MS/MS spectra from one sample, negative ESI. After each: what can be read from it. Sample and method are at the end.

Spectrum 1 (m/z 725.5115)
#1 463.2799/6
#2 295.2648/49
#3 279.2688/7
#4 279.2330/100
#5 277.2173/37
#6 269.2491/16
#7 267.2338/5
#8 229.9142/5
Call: C41H74O8P-; most likely C41H75O8P as [M-H]-. No structure assigned. Likely class: Glycerophospholipids. (p = 0.89). Retention 703 s. CE 30.
Peak formulas, by exact mass: 295.2648 C19H35O2-; 279.2688 C19H35O-; 279.2330 C18H31O2-; 277.2173 C18H29O2-; 269.2491 C17H33O2-; 267.2338 C17H31O2-
Ranked candidates for C41H75O8P [M-H]-: CCCCCC=CCC=CCCCCCCCC(=O)OC(COC(=O)CCCCCCCC=CCCCCCCCCC)COP(=O)(O)OC (45%); CCC=CCC=CCC=CCCCCCCCCCC(=O)OC(COC(=O)CCCCCCCCCCCCCCCC)COP(=O)(O)OC (8%); CCC=CCC=CCC=CCCCCCCCC(=O)OC(COC(=O)CCCCCCCCCCCCCCCCC)COP(=O)(O)OCC (6%); none of these (41%)

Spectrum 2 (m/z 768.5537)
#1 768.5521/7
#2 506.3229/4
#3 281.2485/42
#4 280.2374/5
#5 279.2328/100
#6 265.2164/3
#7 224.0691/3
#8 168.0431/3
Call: C43H79NO8P-; most likely C43H80NO8P as [M-H]-. No structure assigned. Likely class: Glycerophospholipids. (p = 0.99). Retention 710 s. CE 30.
Peak formulas, by exact mass: 768.5521 precursor; 281.2485 C18H33O2-; 279.2328 C18H31O2-
Ranked candidates for C43H80NO8P [M-H]-: PE-NMe2(18:2(9Z,12Z)/18:1(9Z)), CCCCCC=CCC=CCCCCCCCC(=O)OCC(COP(=O)(O)OCCN(C)C)OC(=O)CCCCCCCC=CCCCCCCCC (14%); PE-NMe2(18:1(9Z)/18:2(9Z,12Z)), CCCCCC=CCC=CCCCCCCCC(=O)OC(COC(=O)CCCCCCCC=CCCCCCCCC)COP(=O)(O)OCCN(C)C (3%); none of these (83%)

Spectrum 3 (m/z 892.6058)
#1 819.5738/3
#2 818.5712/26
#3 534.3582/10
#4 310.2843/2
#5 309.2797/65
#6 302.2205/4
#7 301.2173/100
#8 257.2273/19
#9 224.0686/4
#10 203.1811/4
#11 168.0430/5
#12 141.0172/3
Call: PC 20:1_20:5, C48H84NO8P, [M+CH3COO]-; phosphatidylcholine by its class-specific fragments. Retention 710 s. CE 30.
Peak formulas, by exact mass: 818.5712 C47H81NO8P- (loss of C3H6O2); 309.2797 C20H37O2-; 301.2173 C20H29O2-; 257.2273 C19H29-; 168.0430 C4H11NO4P-

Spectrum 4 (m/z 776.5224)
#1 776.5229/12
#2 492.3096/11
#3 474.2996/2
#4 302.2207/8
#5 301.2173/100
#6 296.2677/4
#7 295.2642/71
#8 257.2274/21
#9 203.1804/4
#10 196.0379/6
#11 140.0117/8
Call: [M-H]- of PE 19:1_20:5, C44H76NO8P (rule-based lipid annotation). Double-bond positions are not determined. Retention 708 s. CE 30.
Peak formulas, by exact mass: 776.5229 precursor; 492.3096 C24H47NO7P-; 301.2173 C20H29O2-; 295.2642 C19H35O2-; 257.2274 C19H29-; 196.0379 C5H11NO5P-; 140.0117 C2H7NO4P-

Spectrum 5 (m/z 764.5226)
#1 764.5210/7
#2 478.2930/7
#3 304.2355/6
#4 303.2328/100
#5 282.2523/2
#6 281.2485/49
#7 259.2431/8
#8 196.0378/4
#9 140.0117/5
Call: [M-H]- of PE 18:1_20:4, C43H76NO8P (rule-based lipid annotation). Retention 703 s. CE 30.
Peak formulas, by exact mass: 764.5210 precursor; 478.2930 C23H45NO7P-; 303.2328 C20H31O2-; 281.2485 C18H33O2-; 259.2431 C19H31-; 140.0117 C2H7NO4P-

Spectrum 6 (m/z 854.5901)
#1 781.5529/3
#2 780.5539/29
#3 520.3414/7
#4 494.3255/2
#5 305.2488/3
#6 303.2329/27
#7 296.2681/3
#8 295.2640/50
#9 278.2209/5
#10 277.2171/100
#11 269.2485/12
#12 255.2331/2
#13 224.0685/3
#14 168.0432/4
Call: Level 3: PC 18:3_19:1 | C45H82NO8P | [M+CH3COO]-. Retention 702 s. CE 30.
Peak formulas, by exact mass: 780.5539 C44H79NO8P- (loss of C3H6O2); 520.3414 C26H51NO7P-; 303.2329 C20H31O2-; 295.2640 C19H35O2-; 277.2171 C18H29O2-; 269.2485 C17H33O2-; 168.0432 C4H11NO4P-

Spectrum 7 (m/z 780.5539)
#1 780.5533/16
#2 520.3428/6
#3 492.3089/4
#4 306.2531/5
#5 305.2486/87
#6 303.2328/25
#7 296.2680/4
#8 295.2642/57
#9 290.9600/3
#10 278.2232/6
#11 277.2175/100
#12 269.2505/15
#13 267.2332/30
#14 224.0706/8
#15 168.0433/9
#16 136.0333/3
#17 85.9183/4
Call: C44H79NO8P-; most likely C44H80NO8P as [M-H]-. No structure assigned. Likely class: Glycerophospholipids. (p = 0.98). Retention 702 s. CE 30.
Peak formulas, by exact mass: 780.5533 precursor; 305.2486 C20H33O2-; 303.2328 C20H31O2-; 295.2642 C19H35O2-; 277.2175 C18H29O2-; 267.2332 C17H31O2-; 168.0433 C4H11NO4P-

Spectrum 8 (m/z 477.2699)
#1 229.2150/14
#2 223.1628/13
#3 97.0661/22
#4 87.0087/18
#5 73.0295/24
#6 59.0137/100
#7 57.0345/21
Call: Ion formula C23H41O10-; adduct and structure open. This ion alone may not settle the call. (p = 0.91). Retention 701 s. CE 30.
Peak formulas, by exact mass: 97.0661 C6H9O-; 87.0087 C3H3O3-; 73.0295 C3H5O2-; 59.0137 C2H3O2-; 57.0345 C3H5O-

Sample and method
Organism or sample type: Caenorhabditis elegans
Instrument: Thermo Orbitrap ID-X Tribrid
Time: day 1 adult
Material: whole worms (day 1 adults)
Medium: NGM plates with OP50, 51 mM NaCl
Genotype: wild type
Method: negative mode lipidomics, C18
Sample: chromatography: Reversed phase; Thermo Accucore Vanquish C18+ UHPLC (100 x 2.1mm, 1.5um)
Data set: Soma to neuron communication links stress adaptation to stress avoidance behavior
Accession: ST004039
